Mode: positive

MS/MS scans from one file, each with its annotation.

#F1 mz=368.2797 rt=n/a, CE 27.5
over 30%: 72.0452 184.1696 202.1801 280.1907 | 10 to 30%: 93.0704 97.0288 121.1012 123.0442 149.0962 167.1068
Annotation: Ion formula C21H38NO4+; adduct and structure open. Confidence 0.99.
Assigned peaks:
  280.1907 C16H26NO3+ (C5H12O lost)
  202.1801 C11H24NO2+ (C10H14O2 lost)
  184.1696 C11H22NO+ (C10H16O3 lost)
  167.1068 C10H15O2+
  149.0962 C10H13O+
  123.0442 C7H7O2+
  121.1012 C9H13+
  97.0288 C5H5O2+
  93.0704 C7H9+
  72.0452 C3H6NO+

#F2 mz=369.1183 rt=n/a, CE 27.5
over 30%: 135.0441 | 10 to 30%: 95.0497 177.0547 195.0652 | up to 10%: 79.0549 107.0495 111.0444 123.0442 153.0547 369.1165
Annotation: Ion formula C17H21O9+; adduct and structure open. Confidence 0.98.
Assigned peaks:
  369.1165 precursor
  195.0652 C10H11O4+ (C7H10O5 lost)
  177.0547 C10H9O3+ (C7H12O6 lost)
  153.0547 C8H9O3+
  135.0441 C8H7O2+
  123.0442 C7H7O2+
  111.0444 C6H7O2+
  107.0495 C7H7O+
  95.0497 C6H7O+
  79.0549 C6H7+

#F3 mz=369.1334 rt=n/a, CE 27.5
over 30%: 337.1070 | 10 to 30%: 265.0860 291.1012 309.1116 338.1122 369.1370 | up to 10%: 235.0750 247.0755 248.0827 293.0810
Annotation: Ion formula C21H21O6+; adduct and structure open. Confidence 1.00.
Assigned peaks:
  369.1370 precursor
  337.1070 C20H17O5+ (CH4O lost)
  293.0810 C18H13O4+ (C3H8O2 lost)
  291.1012 C19H15O3+ (C2H6O3 lost)
  265.0860 C17H13O3+ (C4H8O3 lost)
  247.0755 C17H11O2+ (C4H10O4 lost)
  235.0750 C16H11O2+ (C5H10O4 lost)

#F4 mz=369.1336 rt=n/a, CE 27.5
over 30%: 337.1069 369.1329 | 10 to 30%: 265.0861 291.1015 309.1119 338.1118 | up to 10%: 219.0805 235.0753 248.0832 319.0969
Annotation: Ion formula C21H21O6+; adduct and structure open. Confidence 1.00.
Assigned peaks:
  369.1329 precursor
  337.1069 C20H17O5+ (CH4O lost)
  319.0969 C20H15O4+ (CH6O2 lost)
  309.1119 C19H17O4+ (C2H4O2 lost)
  291.1015 C19H15O3+ (C2H6O3 lost)
  265.0861 C17H13O3+ (C4H8O3 lost)
  235.0753 C16H11O2+ (C5H10O4 lost)
  219.0805 C16H11O+ (C5H10O5 lost)

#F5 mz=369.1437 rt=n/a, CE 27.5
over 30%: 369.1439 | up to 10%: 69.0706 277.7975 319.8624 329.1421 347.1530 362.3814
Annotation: Unassigned.

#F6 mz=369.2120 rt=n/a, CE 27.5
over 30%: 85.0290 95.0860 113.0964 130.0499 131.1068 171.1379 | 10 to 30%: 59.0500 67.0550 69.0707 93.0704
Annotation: Likely formula C16H32O9 ([M+H]+, ion C16H33O9+). Confidence 0.94.
Assigned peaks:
  171.1379 C10H19O2+ (C6H14O7 lost)
  131.1068 C7H15O2+
  113.0964 C7H13O+
  95.0860 C7H11+
  93.0704 C7H9+
  85.0290 C4H5O2+
  69.0707 C5H9+
  67.0550 C5H7+
  59.0500 C3H7O+

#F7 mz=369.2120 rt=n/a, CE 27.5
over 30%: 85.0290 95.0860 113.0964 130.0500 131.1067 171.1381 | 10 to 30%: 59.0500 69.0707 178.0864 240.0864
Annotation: Likely formula C16H32O9 ([M+H]+, ion C16H33O9+). Confidence 0.94.
Assigned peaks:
  171.1381 C10H19O2+ (C6H14O7 lost)
  131.1067 C7H15O2+
  113.0964 C7H13O+
  95.0860 C7H11+
  85.0290 C4H5O2+
  69.0707 C5H9+
  59.0500 C3H7O+

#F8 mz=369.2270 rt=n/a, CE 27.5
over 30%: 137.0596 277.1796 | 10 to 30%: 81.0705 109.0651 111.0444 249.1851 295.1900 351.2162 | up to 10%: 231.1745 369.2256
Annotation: Ion formula C20H33O6+; adduct and structure open. Confidence 0.92.
Assigned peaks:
  369.2256 precursor
  351.2162 C20H31O5+ (H2O lost)
  295.1900 C17H27O4+ (C3H6O2 lost)
  277.1796 C17H25O3+ (C3H8O3 lost)
  249.1851 C16H25O2+ (C4H8O4 lost)
  231.1745 C16H23O+ (C4H10O5 lost)
  137.0596 C8H9O2+
  111.0444 C6H7O2+
  109.0651 C7H9O+
  81.0705 C6H9+

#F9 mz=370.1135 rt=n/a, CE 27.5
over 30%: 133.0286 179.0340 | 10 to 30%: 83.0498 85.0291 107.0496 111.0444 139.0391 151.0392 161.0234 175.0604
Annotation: Ion formula C16H20NO9+; adduct and structure open. Confidence 1.00.
Assigned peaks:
  179.0340 C9H7O4+ (C7H13NO5 lost)
  175.0604 C7H11O5+ (C9H9NO4 lost)
  161.0234 C9H5O3+
  151.0392 C8H7O3+
  139.0391 C7H7O3+
  133.0286 C8H5O2+
  111.0444 C6H7O2+
  107.0496 C7H7O+
  85.0291 C4H5O2+
  83.0498 C5H7O+

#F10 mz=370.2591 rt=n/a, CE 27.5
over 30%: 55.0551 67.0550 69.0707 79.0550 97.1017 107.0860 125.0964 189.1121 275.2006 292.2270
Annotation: Ion formula C20H36NO5+; adduct and structure open. Confidence 0.99.
Assigned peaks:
  292.2270 C18H30NO2+ (C2H6O3 lost)
  275.2006 C18H27O2+ (C2H9NO3 lost)
  189.1121 C9H17O4+ (C11H19NO lost)
  125.0964 C8H13O+
  107.0860 C8H11+
  97.1017 C7H13+
  79.0550 C6H7+
  69.0707 C5H9+
  67.0550 C5H7+
  55.0551 C4H7+

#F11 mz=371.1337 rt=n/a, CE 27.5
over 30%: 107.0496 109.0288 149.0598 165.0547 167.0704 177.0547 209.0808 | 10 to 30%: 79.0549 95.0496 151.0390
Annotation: Ion formula C17H23O9+; adduct and structure open. Confidence 1.00.
Assigned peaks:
  209.0808 C11H13O4+ (C6H10O5 lost)
  177.0547 C10H9O3+ (C7H14O6 lost)
  167.0704 C9H11O3+
  165.0547 C9H9O3+
  151.0390 C8H7O3+
  149.0598 C9H9O2+
  109.0288 C6H5O2+
  107.0496 C7H7O+
  95.0496 C6H7O+
  79.0549 C6H7+

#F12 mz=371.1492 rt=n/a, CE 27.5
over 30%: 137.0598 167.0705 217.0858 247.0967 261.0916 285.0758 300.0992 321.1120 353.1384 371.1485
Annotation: Ion formula C21H23O6+; adduct and structure open. Confidence 0.99.
Assigned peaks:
  371.1485 precursor
  353.1384 C21H21O5+ (H2O lost)
  321.1120 C20H17O4+ (CH6O2 lost)
  300.0992 C17H16O5+•
  285.0758 C16H13O5+ (C5H10O lost)
  261.0916 C18H13O2+ (C3H10O4 lost)
  247.0967 C14H15O4+ (C7H8O2 lost)
  217.0858 C13H13O3+ (C8H10O3 lost)
  167.0705 C9H11O3+
  137.0598 C8H9O2+

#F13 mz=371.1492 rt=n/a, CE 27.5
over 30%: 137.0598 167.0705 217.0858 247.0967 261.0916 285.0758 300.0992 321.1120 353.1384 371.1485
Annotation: Ion formula C21H23O6+; adduct and structure open. Confidence 0.99.
Assigned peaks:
  371.1485 precursor
  353.1384 C21H21O5+ (H2O lost)
  321.1120 C20H17O4+ (CH6O2 lost)
  300.0992 C17H16O5+•
  285.0758 C16H13O5+ (C5H10O lost)
  261.0916 C18H13O2+ (C3H10O4 lost)
  247.0967 C14H15O4+ (C7H8O2 lost)
  217.0858 C13H13O3+ (C8H10O3 lost)
  167.0705 C9H11O3+
  137.0598 C8H9O2+

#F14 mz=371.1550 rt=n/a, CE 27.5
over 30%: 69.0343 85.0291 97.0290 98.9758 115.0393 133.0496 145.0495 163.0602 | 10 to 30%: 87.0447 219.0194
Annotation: Likely formula C14H26O11 ([M+H]+, ion C14H27O11+). Confidence 0.96.
Assigned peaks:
  163.0602 C6H11O5+
  145.0495 C6H9O4+
  133.0496 C5H9O4+
  115.0393 C5H7O3+
  97.0290 C5H5O2+
  87.0447 C4H7O2+
  85.0291 C4H5O2+
  69.0343 C4H5O+

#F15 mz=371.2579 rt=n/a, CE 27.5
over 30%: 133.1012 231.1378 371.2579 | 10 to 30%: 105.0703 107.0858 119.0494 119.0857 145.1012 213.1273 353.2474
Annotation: Ion formula C24H35O3+; adduct and structure open. Confidence 0.99.
Assigned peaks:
  371.2579 precursor
  353.2474 C24H33O2+ (H2O lost)
  231.1378 C15H19O2+ (C9H16O lost)
  213.1273 C15H17O+ (C9H18O2 lost)
  145.1012 C11H13+
  133.1012 C10H13+
  119.0857 C9H11+
  119.0494 C8H7O+
  107.0858 C8H11+
  105.0703 C8H9+

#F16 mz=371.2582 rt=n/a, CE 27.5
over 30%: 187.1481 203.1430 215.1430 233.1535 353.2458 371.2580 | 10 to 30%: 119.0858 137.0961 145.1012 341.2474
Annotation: Ion formula C24H35O3+; adduct and structure open. Confidence 0.99.
Assigned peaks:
  371.2580 precursor
  341.2474 C23H33O2+ (CH2O lost)
  233.1535 C15H21O2+ (C9H14O lost)
  215.1430 C15H19O+ (C9H16O2 lost)
  203.1430 C14H19O+ (C10H16O2 lost)
  187.1481 C14H19+ (C10H16O3 lost)
  145.1012 C11H13+
  137.0961 C9H13O+
  119.0858 C9H11+

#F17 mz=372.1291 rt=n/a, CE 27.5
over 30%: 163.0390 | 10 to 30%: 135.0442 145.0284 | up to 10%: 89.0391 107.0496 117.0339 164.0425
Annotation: Likely formula C16H18O9 ([M+NH4]+, ion C16H22NO9+). Class: Cinnamic acids and derivatives. Confidence 1.00.
Chance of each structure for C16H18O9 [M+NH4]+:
  Chlorogenic Acid, O=C(C=Cc1ccc(O)c(O)c1)OC1CC(O)(C(=O)O)CC(O)C1O, p=0.10
  something else, p=0.90
Assigned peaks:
  163.0390 C9H7O3+
  145.0284 C9H5O2+
  135.0442 C8H7O2+
  117.0339 C8H5O+
  89.0391 C7H5+

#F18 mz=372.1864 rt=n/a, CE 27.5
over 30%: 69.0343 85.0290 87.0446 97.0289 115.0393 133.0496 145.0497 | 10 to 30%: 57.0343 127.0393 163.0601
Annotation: Likely formula C14H26O10 ([M+NH4]+, ion C14H30NO10+). Class: Organooxygen compounds. Confidence 0.96.
Chance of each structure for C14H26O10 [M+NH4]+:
  CCCOC1OC(COC2OCC(O)C(O)C2O)C(O)C(O)C1O, p=0.25
  CC(C)OC1OC(COC2OCC(O)C(O)C2O)C(O)C(O)C1O, p=0.04
  something else, p=0.71
Assigned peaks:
  163.0601 C6H11O5+
  145.0497 C6H9O4+
  133.0496 C5H9O4+
  127.0393 C6H7O3+
  115.0393 C5H7O3+
  97.0289 C5H5O2+
  87.0446 C4H7O2+
  85.0290 C4H5O2+
  69.0343 C4H5O+
  57.0343 C3H5O+

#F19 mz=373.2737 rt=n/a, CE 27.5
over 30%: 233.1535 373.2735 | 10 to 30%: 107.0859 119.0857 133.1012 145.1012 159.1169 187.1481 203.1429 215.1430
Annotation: Ion formula C24H37O3+; adduct and structure open. Confidence 1.00.
Assigned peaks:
  373.2735 precursor
  233.1535 C15H21O2+ (C9H16O lost)
  215.1430 C15H19O+ (C9H18O2 lost)
  203.1429 C14H19O+ (C10H18O2 lost)
  187.1481 C14H19+ (C10H18O3 lost)
  159.1169 C12H15+
  145.1012 C11H13+
  133.1012 C10H13+
  119.0857 C9H11+
  107.0859 C8H11+

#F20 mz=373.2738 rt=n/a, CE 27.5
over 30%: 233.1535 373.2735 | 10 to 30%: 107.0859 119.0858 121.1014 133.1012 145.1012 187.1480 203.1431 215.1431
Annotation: Ion formula C24H37O3+; adduct and structure open. Confidence 1.00.
Assigned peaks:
  373.2735 precursor
  233.1535 C15H21O2+ (C9H16O lost)
  215.1431 C15H19O+ (C9H18O2 lost)
  203.1431 C14H19O+ (C10H18O2 lost)
  187.1480 C14H19+ (C10H18O3 lost)
  145.1012 C11H13+
  133.1012 C10H13+
  121.1014 C9H13+
  119.0858 C9H11+
  107.0859 C8H11+
